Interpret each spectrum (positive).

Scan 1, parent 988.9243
strong (>30%): 95.085 [C7H11+] 109.101 [C8H13+] 575.503 [C37H67O4+] 603.534 [C39H71O4+] 604.537 687.627 [C45H83O4+] 688.631 689.643 [C45H85O4+] 690.647 691.659 [C45H87O4+] 692.662
medium (5-30%): 97.101 [C7H13+] 123.117 [C9H15+] 263.237 [C18H31O+] 265.252 [C18H33O+] 576.506 715.658 [C47H87O4+] 716.662
Annotation?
Lipid: TG 60:2 (C63H118O6, [M+NH4]+). Only the total of carbons and double bonds is known. Retention 1859 s.

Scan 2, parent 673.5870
strong (>30%): 305.245 [C18H34NaO2+] 673.589 [C45H78NaO2+ (precursor)]
medium (5-30%): 135.117 [C10H15+] 147.117 [C11H15+] 149.132 [C11H17+] 161.132 [C12H17+] 175.148 [C13H19+] 306.249 369.352 [C27H45+] 370.355
weak (<5%): 95.085 109.101 [C8H13+] 121.101 123.117 215.180 243.210 257.226 259.242
Annotation?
Ion C45H78NaO2+, likely [M+Na]+ of C45H78O2; structure open. Likely class: Steroids and steroid derivatives. Retention 1740 s.

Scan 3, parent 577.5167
strong (>30%): 95.085 [C7H11+] 97.101 [C7H13+] 109.101 [C8H13+] 121.101 [C9H13+] 123.117 [C9H15+] 135.117 [C10H15+] 577.519 [C37H69O4+ (precursor)]
medium (5-30%): 93.070 [C7H9+] 107.085 [C8H11+] 111.117 [C8H15+] 137.132 [C10H17+] 149.132 [C11H17+] 151.148 [C11H19+] 163.148 [C12H19+] 165.164 [C12H21+] 239.237 [C16H31O+] 247.242 [C18H31+] 265.252 [C18H33O+]
What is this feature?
Composition C37H69O4+; not identified further. Likely class: Glycerolipids. Retention 1713 s.

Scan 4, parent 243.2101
strong (>30%): 243.210 [C18H27+ (precursor)]
medium (5-30%): 147.117 [C11H15+ loss of C7H12]
weak (<5%): 95.085 [C7H11+ loss of C11H16] 106.065 107.085 [C8H11+ loss of C10H16] 109.101 [C8H13+ loss of C10H14] 119.085 [C9H11+ loss of C9H16] 121.101 [C9H13+ loss of C9H14] 133.101 [C10H13+ loss of C8H14] 135.117 [C10H15+ loss of C8H12] 149.132 [C11H17+ loss of C7H10] 159.117 [C12H15+ loss of C6H12] 161.132 [C12H17+ loss of C6H10] 173.132 [C13H17+ loss of C5H10] 187.148 [C14H19+ loss of C4H8] 201.164 [C15H21+ loss of C3H6] 215.180 [C16H23+ loss of C2H4]
What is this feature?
Composition C18H27+; not identified further. Retention 1749 s.

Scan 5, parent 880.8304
strong (>30%): 577.517 579.532 [C37H71O4+] 599.500 603.532 607.564 [C39H75O4+] 624.501 625.513
medium (5-30%): 95.085 [C7H11+] 97.862 97.974 109.101 [C8H13+] 123.116 [C9H15+] 265.248 576.511 578.526 597.479 598.483 602.521
Identity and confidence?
Lipid: TG 52:0 (C55H106O6, [M+NH4]+). Retention 1757 s.

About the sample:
Organism: Homo sapiens
Sample: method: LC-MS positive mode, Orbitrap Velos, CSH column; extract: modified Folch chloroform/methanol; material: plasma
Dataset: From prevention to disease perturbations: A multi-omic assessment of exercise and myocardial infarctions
